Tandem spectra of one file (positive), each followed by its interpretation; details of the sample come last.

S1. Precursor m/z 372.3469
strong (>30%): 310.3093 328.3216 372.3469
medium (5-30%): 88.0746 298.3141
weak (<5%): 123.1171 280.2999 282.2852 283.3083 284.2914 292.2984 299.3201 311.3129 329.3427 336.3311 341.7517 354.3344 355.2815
The ion is C22H46NO3+. Eluted at 8.2 min.

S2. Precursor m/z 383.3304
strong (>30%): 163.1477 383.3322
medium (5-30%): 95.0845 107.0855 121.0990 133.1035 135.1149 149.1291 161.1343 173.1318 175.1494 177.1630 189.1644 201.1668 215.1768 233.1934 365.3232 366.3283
Assigned ions: 365.3232 C27H41+, 189.1644 C14H21+, 177.1630 C13H21+, 175.1494 C13H19+, 173.1318 C13H17+, 163.1477 C12H19+. The ion is C27H43O+. Eluted at 8.5 min.

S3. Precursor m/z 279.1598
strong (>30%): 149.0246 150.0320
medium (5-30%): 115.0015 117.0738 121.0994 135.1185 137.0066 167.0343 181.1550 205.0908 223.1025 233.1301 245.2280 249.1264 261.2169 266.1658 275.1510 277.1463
Ion C16H23O4+, likely [M+H]+ of C16H22O4; structure open. Class: Benzene and substituted derivatives. Eluted at 8.0 min.
Chance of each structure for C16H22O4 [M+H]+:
  Dibutyl phthalate, CCCCOC(=O)c1ccccc1C(=O)OCCCC (20%)
  Dibutyl terephthalate, CCCCOC(=O)c1ccc(C(=O)OCCCC)cc1 (4%)
  Diisobutyl phthalate, CC(C)COC(=O)c1ccccc1C(=O)OCC(C)C (3%)
  something else (73%)

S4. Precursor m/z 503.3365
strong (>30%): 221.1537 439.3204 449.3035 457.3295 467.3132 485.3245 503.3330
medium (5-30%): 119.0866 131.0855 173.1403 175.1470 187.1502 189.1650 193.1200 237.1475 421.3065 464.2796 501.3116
The ion is C30H47O6+. Eluted at 5.1 min.
Chance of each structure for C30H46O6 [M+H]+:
  Medicagenic acid, CC1(C)CCC2(C(=O)O)CCC3(C)C(=CCC4C5(C)CC(O)C(O)C(C)(C(=O)O)C5CCC43C)C2C1 (17%)
  ilexgeninA, CC1CCC2(C(=O)O)CCC3(C)C(=CCC4C5(C)CCC(O)C(C)(C(=O)O)C5CCC43C)C2C1(C)O (5%)
  Esculentic acid (Phytolacca), CC1(C(=O)O)CCC2(C(=O)O)CCC3(C)C(=CCC4C5(C)CCC(O)C(C)(CO)C5CCC43C)C2C1 (4%)
  something else (74%)

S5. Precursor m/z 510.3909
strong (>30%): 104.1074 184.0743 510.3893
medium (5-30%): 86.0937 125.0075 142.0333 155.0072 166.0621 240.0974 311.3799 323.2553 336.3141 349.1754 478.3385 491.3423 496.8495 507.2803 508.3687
The ion is C26H57NO6P+. Class: Glycerophospholipids. Eluted at 8.7 min.

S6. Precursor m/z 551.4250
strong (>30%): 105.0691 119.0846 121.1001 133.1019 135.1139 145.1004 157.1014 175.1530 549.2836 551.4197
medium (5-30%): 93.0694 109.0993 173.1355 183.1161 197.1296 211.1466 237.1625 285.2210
The ion is C40H55O+. Class: Prenol lipids. Eluted at 11.5 min.

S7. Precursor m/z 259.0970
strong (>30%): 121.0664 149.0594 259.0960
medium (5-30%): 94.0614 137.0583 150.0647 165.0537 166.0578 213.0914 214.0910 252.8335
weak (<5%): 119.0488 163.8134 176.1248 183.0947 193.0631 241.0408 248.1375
Best structure, with high confidence: O-Desmethylangolensin, CC(C(=O)c1ccc(O)cc1O)c1ccc(O)cc1 (C15H14O4, [M+H]+). Class: Stilbenes. Eluted at 4.7 min.
Chance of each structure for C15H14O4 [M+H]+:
  O-Desmethylangolensin, CC(C(=O)c1ccc(O)cc1O)c1ccc(O)cc1 (93%)
  something else (7%)

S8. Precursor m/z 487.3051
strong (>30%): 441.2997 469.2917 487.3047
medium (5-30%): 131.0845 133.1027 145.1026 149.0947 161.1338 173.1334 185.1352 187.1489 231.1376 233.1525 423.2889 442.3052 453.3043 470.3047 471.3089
The ion is C29H43O6+. Eluted at 5.0 min.

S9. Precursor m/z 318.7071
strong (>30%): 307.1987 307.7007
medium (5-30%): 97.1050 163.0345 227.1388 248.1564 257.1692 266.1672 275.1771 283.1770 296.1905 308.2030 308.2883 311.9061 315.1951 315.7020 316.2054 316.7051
Unknown. Eluted at 7.2 min.

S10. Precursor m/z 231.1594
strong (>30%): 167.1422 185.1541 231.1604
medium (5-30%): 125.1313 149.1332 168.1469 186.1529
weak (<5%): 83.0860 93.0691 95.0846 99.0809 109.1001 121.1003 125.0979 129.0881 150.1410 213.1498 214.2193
Ion C12H23O4+, likely [M+H]+ of C12H22O4; structure open. Eluted at 4.7 min.

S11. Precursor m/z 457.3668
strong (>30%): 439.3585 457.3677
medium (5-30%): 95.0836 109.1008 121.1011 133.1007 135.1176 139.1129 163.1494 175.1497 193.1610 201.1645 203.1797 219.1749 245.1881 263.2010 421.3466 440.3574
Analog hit: 2a-Acetoxy-3,22-stictandione | CC(=O)OC1CC2(C)C(CCC3(C)C2CCC2C4(C)CCC(C)(C)C(=O)C4CCC23C)C(C)(C)C1=O | [M+H]+ | delta -42.0106 | -C2H2O. (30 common, 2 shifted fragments) That gives C30H48O3 ([M+H]+). The link is tentative. Eluted at 7.2 min.

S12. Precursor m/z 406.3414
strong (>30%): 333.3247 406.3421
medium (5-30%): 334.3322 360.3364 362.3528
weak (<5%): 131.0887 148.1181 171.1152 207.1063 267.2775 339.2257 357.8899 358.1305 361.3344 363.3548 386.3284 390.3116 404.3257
Fragments: 360.3364 C23H42N3+, 333.3247 C22H41N2+. Ion C24H44N3O2+, likely [M+H]+ of C24H43N3O2; structure open. Class: Carboxylic acids and derivatives. Eluted at 7.0 min.

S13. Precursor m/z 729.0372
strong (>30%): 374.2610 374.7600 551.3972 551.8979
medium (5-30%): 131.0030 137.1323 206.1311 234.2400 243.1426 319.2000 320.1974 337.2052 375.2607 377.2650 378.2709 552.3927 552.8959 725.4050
No annotation. Eluted at 9.0 min.

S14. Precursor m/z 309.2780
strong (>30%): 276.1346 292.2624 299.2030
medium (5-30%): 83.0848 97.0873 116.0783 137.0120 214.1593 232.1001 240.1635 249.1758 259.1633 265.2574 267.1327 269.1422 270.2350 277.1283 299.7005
Not annotated. Eluted at 8.7 min.

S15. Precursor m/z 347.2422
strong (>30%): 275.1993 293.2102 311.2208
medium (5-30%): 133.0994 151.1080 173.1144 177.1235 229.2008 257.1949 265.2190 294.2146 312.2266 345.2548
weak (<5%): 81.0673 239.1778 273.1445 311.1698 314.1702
Ion C18H35O6+, likely [M+H]+ of C18H34O6; structure open. Class: Fatty Acyls. Eluted at 4.6 min.
Chance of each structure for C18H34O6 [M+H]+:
  Phloionic acid, O=C(O)CCCCCCCC(O)C(O)CCCCCCCC(=O)O (46%)
  13-(2,3-dihydroxycyclopentyl)-6,7-dihydroxytridecanoic acid, O=C(O)CCCCC(O)C(O)CCCCCCC1CCC(O)C1O (3%)
  something else (51%)

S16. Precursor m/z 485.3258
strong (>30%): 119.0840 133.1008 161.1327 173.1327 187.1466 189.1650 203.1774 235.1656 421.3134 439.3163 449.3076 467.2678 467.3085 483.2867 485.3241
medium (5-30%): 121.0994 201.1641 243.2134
The ion is C30H45O5+. Eluted at 6.0 min.

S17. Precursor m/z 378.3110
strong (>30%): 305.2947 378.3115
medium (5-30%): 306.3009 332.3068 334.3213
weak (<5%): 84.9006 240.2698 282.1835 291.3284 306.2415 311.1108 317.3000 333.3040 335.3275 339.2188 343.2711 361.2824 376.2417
Main product ions: 334.3213 C21H40N3+, 332.3068 C21H38N3+, 305.2947 C20H37N2+. Ion C22H40N3O2+, likely [M+H]+ of C22H39N3O2; structure open. Class: Carboxylic acids and derivatives. Eluted at 6.1 min.
Chance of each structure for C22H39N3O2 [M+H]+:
  CCCCCCCCCCCCCCCC1NC(C(=O)O)Cc2[nH]cnc21 (in silico) (19%)
  something else (81%)

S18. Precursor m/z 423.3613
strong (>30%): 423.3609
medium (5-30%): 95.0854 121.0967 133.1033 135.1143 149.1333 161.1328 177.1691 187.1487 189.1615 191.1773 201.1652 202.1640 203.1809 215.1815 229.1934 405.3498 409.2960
Peaks explained: 405.3498 C30H45+, 229.1934 C17H25+, 215.1815 C16H23+, 203.1809 C15H23+. The ion is C30H47O+. Class: Prenol lipids. Eluted at 8.5 min.

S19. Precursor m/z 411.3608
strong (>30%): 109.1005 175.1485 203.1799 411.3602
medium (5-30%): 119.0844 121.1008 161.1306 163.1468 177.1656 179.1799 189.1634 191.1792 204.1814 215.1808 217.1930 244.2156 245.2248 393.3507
The ion is C29H47O+. Eluted at 9.7 min.

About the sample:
Sample origin: Mus musculus
MS platform: maXis
Preparation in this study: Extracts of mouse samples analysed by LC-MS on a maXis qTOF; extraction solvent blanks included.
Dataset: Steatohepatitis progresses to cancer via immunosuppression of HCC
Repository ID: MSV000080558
